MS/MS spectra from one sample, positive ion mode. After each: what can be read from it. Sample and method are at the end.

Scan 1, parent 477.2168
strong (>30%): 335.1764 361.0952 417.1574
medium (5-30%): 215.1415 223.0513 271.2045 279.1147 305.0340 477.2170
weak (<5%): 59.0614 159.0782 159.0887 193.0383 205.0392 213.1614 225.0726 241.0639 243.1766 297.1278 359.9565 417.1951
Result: Not annotated. Elutes at 4.7 min.

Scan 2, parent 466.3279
strong (>30%): 466.3288 [C23H49NO6P+ precursor]
medium (5-30%): 294.3150 [C20H40N+] 312.3264 [C20H42NO+] 448.3166 [C23H47NO5P+]
weak (<5%): 155.0092 392.2895 403.3498 413.3394 423.2945 431.3486 449.3749
Result: C23H49NO6P+; most likely C23H48NO6P as [M+H]+. No structure assigned. Likely class: Glycerophospholipids. Elutes at 2.9 min.

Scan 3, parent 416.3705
strong (>30%): 367.3234 399.3477 [C24H47O4+]
medium (5-30%): 101.0636 111.0414 111.0508 129.0559 143.0705 [C7H11O3+] 416.3707 [C24H50NO4+ precursor]
weak (<5%): 88.1097 120.0926 143.0796 349.3093 399.3829
Result: C24H50NO4+; most likely C24H46O4 as [M+NH4]+. No structure assigned. Likely class: Fatty Acyls. Elutes at 5.4 min.
Chance of each structure for C24H46O4 [M+NH4]+: 6-O-heptadecyl 1-O-methyl hexanedioate, CCCCCCCCCCCCCCCCCOC(=O)CCCCC(=O)OC 38%; 6-octadecoxy-6-oxohexanoic acid, CCCCCCCCCCCCCCCCCCOC(=O)CCCCC(=O)O 3%; not listed 59%

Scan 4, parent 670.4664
strong (>30%): 653.4401 [C40H61O7+] 670.4678 [C40H64NO7+ precursor]
medium (5-30%): 119.0855 [C9H11+]
weak (<5%): 385.2930 519.3658 [C31H51O6+] 533.3494 635.4293
Result: Tentative composition C40H64NO7+. Elutes at 5.4 min.

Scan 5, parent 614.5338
strong (>30%): 281.2467 [C18H33O2+] 299.2594 [C18H35O3+] 317.2670 [C18H37O4+] 597.5046 614.5367 [C36H72NO6+ precursor]
medium (5-30%): 245.2256 [C18H29+] 263.2352 561.4902 [C36H65O4+] 579.4930
weak (<5%): 97.1003 111.1139 125.1329 137.0954 151.1117 153.1273 157.1216 161.1357 163.1479 165.1253 167.1483 173.1190 179.1438 179.1817 185.1525 189.1604 193.1592 199.1730 207.1698 211.1714 225.1785 279.2284 316.2574 419.3522 437.3625 437.3890 543.4668
Result: C36H72NO6+; most likely C36H68O6 as [M+NH4]+. No structure assigned. Elutes at 2.9 min.

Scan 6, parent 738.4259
strong (>30%): 102.1285 [C6H16N+] 581.2443 [C31H30FN8O3+] 637.3013 [C35H38FN8O3+]
medium (5-30%): 102.0906 [C5H12NO+] 525.1766 [C27H22FN8O3+]
weak (<5%): 101.1078 659.2773 736.0274
Result: C41H53FN9O3+ fits the precursor and fragments; [M+H]+ of C41H52FN9O3. Structure not assigned. Elutes at 2.6 min.

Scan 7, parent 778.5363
strong (>30%): 778.5379 [C44H77NO8P+ precursor]
medium (5-30%): 184.0725 [C5H15NO4P+] 281.0513 355.0685 357.0667 371.1004 373.0988 447.1173 743.1911
weak (<5%): 207.0309 223.0628 [C14H9NO2+•] 225.0612 266.9967 268.0003 268.9965 282.0522 283.0464 297.0843 298.0835 [C13H17NO5P+] 341.0182 342.0168 343.0170 356.0682 372.1034 389.1118 417.0338 429.0868 430.0881 431.0860 445.1180 446.1208 503.1063 504.1125 505.1091 520.1465 521.1342
Result: [M+H]+ of PC 36:6, C44H76NO8P (rule-based lipid annotation). Elutes at 5.4 min.

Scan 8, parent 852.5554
strong (>30%): 575.5029 [C37H67O4+]
medium (5-30%): 834.6029 835.5326 [C43H80O13P+]
weak (<5%): 184.0725
Result: C43H83NO13P+; most likely C43H79O13P as [M+NH4]+. No structure assigned. Likely class: Glycerophospholipids. Elutes at 5.3 min.

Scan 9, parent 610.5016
strong (>30%): 557.4536 [C36H61O4+] 575.4655 [C36H63O5+] 593.4770 [C36H65O6+] 610.5027 [C36H68NO6+ precursor]
medium (5-30%): 279.2311 [C18H31O2+] 389.3404 [C26H45O2+] 435.3409 539.4388
weak (<5%): 102.1272 139.1148 149.1322 277.2206 293.2511 297.2421 305.2489 309.2411 313.2430 319.2675 355.0651 373.3487 391.3677 403.3533 419.3484 429.3518 433.3460 445.3502 461.3554 475.3747 479.3661 481.3483 510.3497 521.4221 539.4619 547.5018 548.2911 548.3125
Result: C36H68NO6+; most likely C36H64O6 as [M+NH4]+. No structure assigned. Elutes at 2.0 min.

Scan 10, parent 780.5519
strong (>30%): 780.5533 [C44H79NO8P+ precursor]
medium (5-30%): 184.0732 [C5H15NO4P+] 357.0656 373.0985 745.1882
weak (<5%): 223.0631 225.0625 266.9975 268.9965 281.0514 282.0509 283.0485 299.0796 342.0221 343.0158 344.0171 345.0129 355.0712 356.0721 358.0674 359.0658 371.1009 372.1025 374.0987 [C15H21NO8P+] 375.0944 429.0914 431.0860 432.0870 433.0828 446.1207 447.1215 448.1182 449.1183 505.1087 507.1068 523.1451
Result: Fragments are those of a phosphatidylcholine. Mass fits PC 36:5, C44H78NO8P, as [M+H]+. Sum composition; the individual chains are not resolved. Elutes at 5.5 min.

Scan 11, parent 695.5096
strong (>30%): 695.5078 [C37H73N2NaO6P+ precursor]
medium (5-30%): 512.4415 [C32H59NNaO2+] 580.5350 636.4332 [C34H64NNaO6P+]
weak (<5%): 579.5311
Result: [M+Na]+ of SM 32:2;O2, C37H73N2O6P. Elutes at 4.5 min.

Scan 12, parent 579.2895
strong (>30%): 301.1399 [C16H22NaO4+]
weak (<5%): 301.1863 526.4630 543.4804 561.4814
Result: Ion formula C32H44NaO8+; adduct and structure open. Elutes at 5.1 min.

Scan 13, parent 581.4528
strong (>30%): 581.4509 [C36H62NaO4+ precursor]
medium (5-30%): 301.1408 [C16H22NaO4+] 302.1494 [C16H23NaO4+•] 303.1488
weak (<5%): 59.0629 133.1078 302.2216 393.3568 413.2547 523.4095 [C33H56NaO3+] 527.4666 532.4084 545.4902 563.4665 563.4950 564.3798 564.4821 579.5811 579.5983 579.6340
Result: C36H62NaO4+; most likely C36H62O4 as [M+Na]+. No structure assigned. Another ion of the same compound would help confirm this. Elutes at 3.8 min.

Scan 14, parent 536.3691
strong (>30%): 536.3705 [C27H55NO7P+ precursor]
medium (5-30%): 184.0725 [C5H15NO4P+] 501.3874 518.3526 519.3983 519.4241
weak (<5%): 86.0951 104.1063 [C5H14NO+] 104.1170 125.0002 203.1878 277.1998 279.2350 281.0556 301.2545 326.9770 347.2831 347.3036 353.3152 433.3320 [C27H45O4+] 439.1532 465.3617 483.3990 495.2079 501.3533 518.3751
Result: lysophosphatidylcholine; LPC 19:1; C27H54NO7P; [M+H]+. Elutes at 2.2 min.

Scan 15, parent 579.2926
strong (>30%): 301.1415 [C16H22NaO4+] 579.2951 [C32H44NaO8+ precursor]
weak (<5%): 185.0783 417.3803 543.4657 561.4800
Result: Ion formula C32H44NaO8+; adduct and structure open. Elutes at 3.4 min.

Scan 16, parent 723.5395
strong (>30%): 723.5403 [C39H77N2NaO6P+ precursor]
medium (5-30%): 540.4746 664.4680 [C36H68NNaO6P+]
weak (<5%): 721.2336
Result: C39H77N2NaO6P+; most likely C39H77N2O6P as [M+Na]+. No structure assigned. Likely class: Sphingolipids. Elutes at 5.2 min.

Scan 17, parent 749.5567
strong (>30%): 749.5547 [C41H79N2NaO6P+ precursor]
medium (5-30%): 566.4873 690.4806 [C38H70NNaO6P+]
weak (<5%): 184.0742 185.0725 608.4729 690.4370 747.1537
Result: C41H79N2NaO6P+; most likely C41H79N2O6P as [M+Na]+. No structure assigned. Likely class: Sphingolipids. Elutes at 5.6 min.

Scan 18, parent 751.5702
strong (>30%): 692.4999 [C38H72NNaO6P+] 751.5724 [C41H81N2NaO6P+ precursor]
medium (5-30%): 568.5072
weak (<5%): 146.9819 528.5142 749.1768
Result: [M+Na]+ of SM 36:2;O2, C41H81N2O6P. Elutes at 6.0 min.

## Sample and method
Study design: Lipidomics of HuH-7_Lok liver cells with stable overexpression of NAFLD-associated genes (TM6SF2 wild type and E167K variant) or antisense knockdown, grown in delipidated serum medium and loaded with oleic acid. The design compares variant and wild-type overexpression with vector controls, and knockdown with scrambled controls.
Sample: run type: pooled QC; method: positive mode QTOF
Project: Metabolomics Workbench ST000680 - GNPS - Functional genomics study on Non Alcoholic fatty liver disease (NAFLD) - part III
